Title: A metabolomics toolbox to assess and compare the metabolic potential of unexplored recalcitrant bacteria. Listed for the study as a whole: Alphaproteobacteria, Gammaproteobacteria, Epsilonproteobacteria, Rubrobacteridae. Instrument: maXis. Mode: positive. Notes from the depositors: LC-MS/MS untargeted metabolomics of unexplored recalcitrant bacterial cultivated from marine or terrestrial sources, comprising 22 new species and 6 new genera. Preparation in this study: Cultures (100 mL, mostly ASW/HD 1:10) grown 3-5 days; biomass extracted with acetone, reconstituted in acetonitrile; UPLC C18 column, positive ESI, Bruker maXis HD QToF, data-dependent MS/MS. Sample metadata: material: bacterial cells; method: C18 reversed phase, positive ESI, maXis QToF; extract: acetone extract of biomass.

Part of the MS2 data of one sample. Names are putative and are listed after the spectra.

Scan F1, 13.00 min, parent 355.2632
	(79.054, 8.7) C6H7+
	(81.070, 8.0) C6H9+
	(91.054, 14.4) C7H7+
	(93.070, 8.9) C7H9+
	(95.085, 6.7) C7H11+
	(105.070, 16.1) C8H9+
	(107.085, 10.2) C8H11+
	(119.086, 13.6) C9H11+
	(131.085, 6.7) C10H11+
	(145.101, 9.7) C11H13+
	(147.117, 6.8) C11H15+
	(159.117, 8.9) C12H15+
	(199.148, 8.7) C15H19+
	(211.148, 7.3) C16H19+
	(213.164, 12.2) C16H21+
	(239.179, 9.2) C18H23+
	(245.153, 14.3) C16H21O2+
	(355.263, 100.0) precursor
Scan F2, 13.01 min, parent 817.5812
	(95.086, 4.5) C7H11+
	(105.070, 4.8) C8H9+
	(107.086, 4.8) C8H11+
	(119.086, 5.0) C9H11+
	(145.101, 6.3) C11H13+
	(147.117, 4.4) C11H15+
	(159.117, 5.9) C12H15+
	(185.133, 5.8) C14H17+
	(199.148, 8.0) C15H19+
	(213.164, 8.6) C16H21+
	(227.179, 5.2) C17H23+
	(239.179, 5.5) C18H23+
	(254.203, 4.4)
	(337.252, 4.2) C24H33O+
	(355.263, 100.0) C24H35O2+
	(356.267, 25.2)
	(373.274, 88.4) C24H37O3+
	(374.277, 22.9)
Scan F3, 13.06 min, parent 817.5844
	(95.086, 5.1) C7H11+
	(105.070, 5.5) C8H9+
	(107.085, 4.3) C8H11+
	(119.085, 5.0) C9H11+
	(145.101, 5.5) C11H13+
	(147.117, 5.8) C11H15+
	(159.117, 6.1) C12H15+
	(185.132, 6.8) C14H17+
	(199.148, 7.5) C15H19+
	(213.164, 6.8) C16H21+
	(227.179, 4.5) C17H23+
	(239.180, 4.3) C18H23+
	(254.203, 5.5)
	(337.252, 4.8) C24H33O+
	(355.263, 100.0) C24H35O2+
	(356.267, 25.7)
	(373.274, 93.6) C24H37O3+
	(374.277, 21.6)
Scan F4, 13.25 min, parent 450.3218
	(76.039, 12.8) C2H6NO2+
	(81.070, 8.7) C6H9+
	(91.054, 8.1) C7H7+
	(93.070, 9.5) C7H9+
	(105.070, 10.9) C8H9+
	(107.085, 16.2) C8H11+
	(119.086, 8.0) C9H11+
	(124.087, 8.3)
	(158.081, 10.5) C7H12NO3+
	(175.148, 10.2) C13H19+
	(201.164, 15.0) C15H21+
	(215.180, 9.5) C16H23+
	(238.145, 7.7) C13H20NO3+
	(321.258, 14.1) C24H33+
	(339.269, 33.1) C24H35O+
	(340.273, 9.2)
	(414.300, 100.0) C26H40NO3+ loss of 2 H2O
	(415.304, 32.4)
Scan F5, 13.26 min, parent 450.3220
	(76.039, 12.3) C2H6NO2+
	(81.070, 9.6) C6H9+
	(93.070, 8.7) C7H9+
	(105.070, 11.4) C8H9+
	(107.086, 12.4) C8H11+
	(119.086, 11.3) C9H11+
	(133.101, 7.5) C10H13+
	(145.101, 7.1) C11H13+
	(158.082, 12.5) C7H12NO3+
	(175.148, 9.5) C13H19+
	(189.164, 7.5) C14H21+
	(201.164, 16.2) C15H21+
	(215.180, 10.5) C16H23+
	(238.144, 8.5) C13H20NO3+
	(321.258, 18.4) C24H33+
	(339.269, 33.3) C24H35O+
	(414.301, 100.0) C26H40NO3+ loss of 2 H2O
	(415.304, 35.4)
Scan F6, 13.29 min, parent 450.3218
	(76.039, 13.2) C2H6NO2+
	(81.070, 8.7) C6H9+
	(93.070, 9.9) C7H9+
	(95.086, 8.2) C7H11+
	(105.070, 10.3) C8H9+
	(107.086, 13.1) C8H11+
	(119.086, 8.1) C9H11+
	(158.081, 16.0) C7H12NO3+
	(175.148, 9.6) C13H19+
	(189.163, 8.3) C14H21+
	(201.164, 14.2) C15H21+
	(215.179, 9.2) C16H23+
	(321.258, 14.9) C24H33+
	(339.268, 29.5) C24H35O+
	(340.273, 8.0)
	(412.285, 10.0)
	(414.300, 100.0) C26H40NO3+ loss of 2 H2O
	(415.304, 30.0)
Scan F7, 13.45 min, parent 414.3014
	(76.039, 26.7) C2H6NO2+
	(81.070, 25.7) C6H9+
	(91.054, 19.9) C7H7+
	(93.070, 25.0) C7H9+
	(95.086, 22.9) C7H11+
	(105.070, 30.7) C8H9+
	(107.086, 27.6) C8H11+
	(119.086, 25.1) C9H11+
	(133.102, 17.9) C10H13+
	(135.117, 18.3) C10H15+
	(158.081, 20.7) C7H12NO3+
	(211.149, 19.2) C16H19+
	(215.180, 40.7) C16H23+
	(229.159, 20.6) C16H21O+
	(321.259, 44.7) C24H33+ loss of C2H7NO3
	(339.269, 81.9) C24H35O+ loss of C2H5NO2
	(340.273, 22.7)
	(414.301, 100.0) precursor
Scan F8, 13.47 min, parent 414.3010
	(67.054, 15.6) C5H7+
	(76.039, 27.4) C2H6NO2+
	(81.070, 21.1) C6H9+
	(91.055, 18.1) C7H7+
	(93.070, 18.2) C7H9+
	(105.070, 24.8) C8H9+
	(107.086, 22.8) C8H11+
	(119.086, 24.1) C9H11+
	(133.101, 15.6) C10H13+
	(158.082, 18.3) C7H12NO3+
	(201.164, 15.7) C15H21+
	(211.148, 17.7) C16H19+
	(215.180, 31.9) C16H23+
	(229.159, 17.9) C16H21O+
	(321.258, 42.7) C24H33+ loss of C2H7NO3
	(339.269, 67.3) C24H35O+ loss of C2H5NO2
	(340.273, 20.7)
	(414.301, 100.0) precursor
Scan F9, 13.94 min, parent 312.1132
	(140.050, 46.4) C10H6N+
	(141.053, 3.7)
	(166.052, 3.6)
	(167.060, 100.0) C11H7N2+
	(168.064, 15.8)
	(185.071, 32.5) C11H9N2O+
	(186.074, 4.5)
	(195.055, 41.3) C12H7N2O+
	(196.059, 6.2)
	(213.066, 24.5)
	(312.114, 47.1) precursor
Scan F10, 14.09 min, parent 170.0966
	(65.039, 3.1) C5H5+
	(66.046, 5.7)
	(92.049, 17.2) C6H6N+ loss of C6H6
	(93.057, 39.0) C6H7N+•
	(94.062, 2.3)
	(170.097, 100.0) precursor
Scan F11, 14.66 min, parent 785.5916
	(81.070, 5.5) C6H9+
	(93.070, 3.9)
	(95.086, 6.4) C7H11+
	(107.086, 5.5) C8H11+
	(109.101, 3.8)
	(121.101, 4.6) C9H13+
	(133.101, 4.2) C10H13+
	(135.117, 4.8) C10H15+
	(147.117, 4.4) C11H15+
	(161.132, 3.6)
	(215.179, 5.4) C16H23+
	(339.268, 10.6) C24H35O+
	(355.263, 7.4) C24H35O2+
	(357.279, 100.0) C24H37O2+
	(358.283, 26.7)
	(359.285, 3.8)
	(373.274, 3.8)
	(375.289, 4.4) C24H39O3+
Scan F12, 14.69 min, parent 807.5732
	(413.267, 28.3) C24H38NaO4+
	(414.270, 10.6)
	(415.282, 100.0) C24H40NaO4+
	(416.285, 25.7)
	(417.289, 3.6)
	(433.293, 2.3)
Scan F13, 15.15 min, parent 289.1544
	(120.966, 7.4)
	(177.029, 37.9) C4H11NaO4P+
	(233.092, 100.0) C8H19NaO4P+ loss of C4H8
	(234.094, 8.6)
	(287.198, 3.6)
	(289.155, 60.3) precursor
Scan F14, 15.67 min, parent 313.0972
	(238.066, 3.8)
	(239.072, 4.3)
	(240.080, 10.6) C18H10N+ loss of C2H3NO2
	(241.088, 4.9)
	(265.075, 5.3)
	(266.083, 58.8) C19H10N2+•
	(267.090, 26.7)
	(294.079, 9.3)
	(295.087, 28.2) C20H11N2O+ loss of H2O
	(296.090, 5.7)
	(313.097, 100.0) precursor
Scan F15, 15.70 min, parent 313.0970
	(238.065, 4.6)
	(239.072, 3.7)
	(240.080, 12.7) C18H10N+ loss of C2H3NO2
	(241.087, 6.5)
	(265.076, 5.6)
	(266.084, 60.3) C19H10N2+•
	(267.090, 27.1)
	(268.094, 4.0)
	(294.078, 7.1)
	(295.086, 28.0) C20H11N2O+ loss of H2O
	(296.089, 6.9)
	(313.097, 100.0) precursor
Scan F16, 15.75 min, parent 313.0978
	(238.065, 4.1)
	(239.072, 3.5)
	(240.081, 10.3) C18H10N+ loss of C2H3NO2
	(241.088, 5.7)
	(265.076, 5.6)
	(266.084, 58.3) C19H10N2+•
	(267.090, 25.5)
	(268.094, 4.1)
	(294.078, 8.4)
	(295.086, 26.1) C20H11N2O+ loss of H2O
	(296.090, 5.6)
	(313.098, 100.0) precursor
Scan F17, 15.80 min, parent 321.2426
	(69.070, 6.3) C5H9+
	(79.054, 4.9) C6H7+
	(81.070, 4.2) C6H9+
	(83.086, 4.9) C6H11+
	(95.086, 3.8) C7H11+
	(109.064, 9.9) C7H9O+
	(111.081, 5.5) C7H11O+
	(123.081, 37.9) C8H11O+
	(135.081, 6.0) C9H11O+
	(155.060, 12.2)
	(157.087, 4.2) C8H13O3+
	(191.144, 4.9) C13H19O+
	(205.159, 3.8) C14H21O+
	(207.174, 5.9) C14H23O+
	(237.149, 71.2) C14H21O3+ loss of C6H12
	(238.152, 12.0)
	(303.232, 7.1) C20H31O2+ loss of H2O
	(321.243, 100.0) precursor
Scan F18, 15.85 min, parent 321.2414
	(69.069, 5.2) C5H9+
	(79.054, 4.7) C6H7+
	(81.070, 4.8) C6H9+
	(83.085, 5.1) C6H11+
	(109.064, 8.9) C7H9O+
	(111.080, 9.1) C7H11O+
	(123.080, 43.0) C8H11O+
	(124.084, 6.1)
	(135.080, 5.7) C9H11O+
	(237.149, 70.4) C14H21O3+ loss of C6H12
	(238.151, 11.7)
	(303.233, 9.9) C20H31O2+ loss of H2O
	(321.242, 100.0) precursor
Scan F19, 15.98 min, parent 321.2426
	(79.054, 4.6) C6H7+
	(81.070, 5.1) C6H9+
	(85.065, 2.8) C5H9O+
	(93.070, 2.5) C7H9+
	(105.070, 2.4) C8H9+
	(109.065, 11.4) C7H9O+
	(123.080, 13.4) C8H11O+
	(135.080, 8.6) C9H11O+
	(177.128, 2.6) C12H17O+
	(195.174, 5.3) C13H23O+
	(207.174, 59.4) C14H23O+
	(208.178, 11.2)
	(237.148, 7.0) C14H21O3+ loss of C6H12
	(275.238, 2.8) C19H31O+ loss of CH2O2
	(303.231, 6.3) C20H31O2+ loss of H2O
	(304.234, 2.7)
	(321.243, 100.0) precursor
Scan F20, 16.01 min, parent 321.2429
	(67.054, 2.4)
	(79.054, 7.9) C6H7+
	(81.070, 5.0) C6H9+
	(91.054, 3.3) C7H7+
	(95.085, 3.0) C7H11+
	(107.086, 2.5) C8H11+
	(109.065, 8.4) C7H9O+
	(123.080, 13.2) C8H11O+
	(127.113, 3.4) C8H15O+
	(135.080, 10.2) C9H11O+
	(195.174, 5.3) C13H23O+
	(207.174, 61.0) C14H23O+
	(208.178, 8.3)
	(237.148, 3.6) C14H21O3+ loss of C6H12
	(261.222, 3.7) C18H29O+ loss of C2H4O2
	(275.237, 3.5) C19H31O+ loss of CH2O2
	(303.232, 7.3) C20H31O2+ loss of H2O
	(321.243, 100.0) precursor
Scan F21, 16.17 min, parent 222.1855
	(79.054, 2.1) C6H7+
	(93.058, 2.9) C6H7N+•
	(94.065, 5.1) C6H8N+
	(96.081, 5.2) C6H10N+
	(106.066, 2.2)
	(108.081, 9.4) C7H10N+
	(122.060, 3.3) C7H8NO+
	(136.076, 16.6) C8H10NO+ loss of C6H14
	(137.083, 6.1) C8H11NO+•
	(194.191, 2.5) C13H24N+ loss of CO
	(222.185, 100.0) precursor
Scan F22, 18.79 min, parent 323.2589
	(81.070, 5.0) C6H9+
	(95.086, 4.7) C7H11+
	(195.174, 4.5) C13H23O+
	(207.175, 10.2) C14H23O+
	(305.248, 25.8) C20H33O2+ loss of H2O
	(306.252, 4.7)
	(323.260, 100.0) precursor

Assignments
F1 (355.2632): The ion is C24H35O2+. Possibly formed in the source.
F2 (817.5812): The ion is C48H81O10+.
Structure candidates for C24H40O5 [2M+H]+, most likely first: cholic acid, CC(CCC(=O)O)C1CCC2C3C(O)CC4CC(O)CCC4(C)C3CC(O)C12C (0.30) | none of these (0.70)
F3 (817.5844): The ion is C48H81O10+.
Structure candidates for C24H40O5 [2M+H]+, most likely first: cholic acid, CC(CCC(=O)O)C1CCC2C3C(O)CC4CC(O)CCC4(C)C3CC(O)C12C (0.30) | none of these (0.70)
F4 (450.3218): [M+H]+ of C26H43NO5: Glycoursodeoxycholic acid, CC(CCC(=O)NCC(=O)O)C1CCC2C3C(O)CC4CC(O)CCC4(C)C3CCC12C, or an isomer much like it.
F5 (450.3220): [M+H]+ of C26H43NO5: Glycoursodeoxycholic acid, CC(CCC(=O)NCC(=O)O)C1CCC2C3C(O)CC4CC(O)CCC4(C)C3CCC12C, or an isomer much like it. Likely class: Steroids and steroid derivatives.
Structure candidates for C26H43NO5 [M+H]+, most likely first: glycodeoxycholic acid, CC(CCC(=O)NCC(=O)O)C1CCC2C3CCC4CC(O)CCC4(C)C3CC(O)C12C (0.30) | Glycoursodeoxycholic acid, CC(CCC(=O)NCC(=O)O)C1CCC2C3C(O)CC4CC(O)CCC4(C)C3CCC12C (0.11) | none of these (0.59)
F6 (450.3218): Formula C26H43NO5, ion [M+H]+. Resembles Glycoursodeoxycholic acid (CC(CCC(=O)NCC(=O)O)C1CCC2C3C(O)CC4CC(O)CCC4(C)C3CCC12C) but not peak for peak; possibly an isomer. Ambiguous: glycodeoxycholic acid (CC(CCC(=O)NCC(=O)O)C1CCC2C3CCC4CC(O)CCC4(C)C3CC(O)C12C) fits too.
F7 (414.3014): The ion is C26H40NO3+.
F8 (414.3010): The ion is C26H40NO3+.
F9 (312.1132): Likely formula C20H13N3O ([M+H]+, ion C20H14N3O+).
Structure candidates for C20H13N3O [M+H]+, most likely first: (1H-Indol-3-yl)(9H-pyrido[3,4-b]indol-1-yl)methanone, O=C(c1c[nH]c2ccccc12)c1nccc2c1[nH]c1ccccc12 (0.50) | Marinoquinoline F, O=C(c1c[nH]c2ccccc12)c1nc2ccccc2c2cc[nH]c12 (0.12) | none of these (0.38)
F10 (170.0966): The ion is C12H12N+.
F11 (785.5916): The ion is C48H81O8+.
Structure candidates for C24H40O4 [2M+H]+, most likely first: Deoxycholic acid, CC(CCC(=O)O)C1CCC2C3CCC4CC(O)CCC4(C)C3CC(O)C12C (0.30) | ChenoDeoxyCholic acid, CC(CCC(=O)O)C1CCC2C3C(O)CC4CC(O)CCC4(C)C3CCC12C (0.13) | Hyodeoxycholic acid, CC(CCC(=O)O)C1CCC2C3CC(O)C4CC(O)CCC4(C)C3CCC12C (0.05) | CC(CCC(=O)O)C1CCC2C3CCC4CC(O)CCC4(C)C3C(O)CC12C (0.04) | 1beta,3alpha-Dihydroxy-5beta-cholan-24-oic Acid, CC(CCC(=O)O)C1CCC2C3CCC4CC(O)CC(O)C4(C)C3CCC12C (0.03) | none of these (0.45)
F12 (807.5732): The ion is C48H80NaO8+.
F13 (289.1544): Likely formula C12H27O4P ([M+Na]+, ion C12H27NaO4P+).
Structure candidates for C12H27O4P [M+Na]+, most likely first: Triisobutyl phosphate, CC(C)COP(=O)(OCC(C)C)OCC(C)C (0.27) | Tributyl phosphate, CCCCOP(=O)(OCCCC)OCCCC (0.06) | none of these (0.67)
F14 (313.0972): Likely formula C20H12N2O2 ([M+H]+, ion C20H13N2O2+).
Structure candidates for C20H12N2O2 [M+H]+, most likely first: 5,8-dihydroquinolino[4,3-b]acridine-6,13-dione, O=c1c2ccccc2[nH]c2cc3c(=O)[nH]c4ccccc4c3cc12 (0.19) | 5,12-dihydroquinolino[4,3-j]phenanthridine-6,13-dione, O=c1[nH]c2ccccc2c2cc3c(=O)[nH]c4ccccc4c3cc12 (0.13) | O=c1[nH]c2ccccc2c2c1c(=O)[nH]c1c3ccccc3ccc12 (0.10) | Quinacridone, O=c1c2ccccc2[nH]c2cc3c(=O)c4ccccc4[nH]c3cc12 (0.07) | 5,13-dihydroquinolino[2,3-a]acridine-8,14-dione, O=c1c2ccccc2[nH]c2c1ccc1[nH]c3ccccc3c(=O)c12 (0.04) | none of these (0.47)
F15 (313.0970): Likely formula C20H12N2O2 ([M+H]+, ion C20H13N2O2+).
Structure candidates for C20H12N2O2 [M+H]+, most likely first: 5,8-dihydroquinolino[4,3-b]acridine-6,13-dione, O=c1c2ccccc2[nH]c2cc3c(=O)[nH]c4ccccc4c3cc12 (0.19) | 5,12-dihydroquinolino[4,3-j]phenanthridine-6,13-dione, O=c1[nH]c2ccccc2c2cc3c(=O)[nH]c4ccccc4c3cc12 (0.13) | O=c1[nH]c2ccccc2c2c1c(=O)[nH]c1c3ccccc3ccc12 (0.10) | Quinacridone, O=c1c2ccccc2[nH]c2cc3c(=O)c4ccccc4[nH]c3cc12 (0.07) | 5,13-dihydroquinolino[2,3-a]acridine-8,14-dione, O=c1c2ccccc2[nH]c2c1ccc1[nH]c3ccccc3c(=O)c12 (0.04) | none of these (0.47)
F16 (313.0978): Likely formula C20H12N2O2 ([M+H]+, ion C20H13N2O2+).
Structure candidates for C20H12N2O2 [M+H]+, most likely first: 5,8-dihydroquinolino[4,3-b]acridine-6,13-dione, O=c1c2ccccc2[nH]c2cc3c(=O)[nH]c4ccccc4c3cc12 (0.19) | 5,12-dihydroquinolino[4,3-j]phenanthridine-6,13-dione, O=c1[nH]c2ccccc2c2cc3c(=O)[nH]c4ccccc4c3cc12 (0.13) | O=c1[nH]c2ccccc2c2c1c(=O)[nH]c1c3ccccc3ccc12 (0.10) | Quinacridone, O=c1c2ccccc2[nH]c2cc3c(=O)c4ccccc4[nH]c3cc12 (0.07) | 5,13-dihydroquinolino[2,3-a]acridine-8,14-dione, O=c1c2ccccc2[nH]c2c1ccc1[nH]c3ccccc3c(=O)c12 (0.04) | none of these (0.47)
F17 (321.2426): The ion is C20H33O3+.
F18 (321.2414): The ion is C20H33O3+.
F19 (321.2426): The ion is C20H33O3+.
F20 (321.2429): The ion is C20H33O3+.
F21 (222.1855): Likely formula C14H23NO ([M+H]+, ion C14H24NO+).
F22 (323.2589): The ion is C20H35O3+.
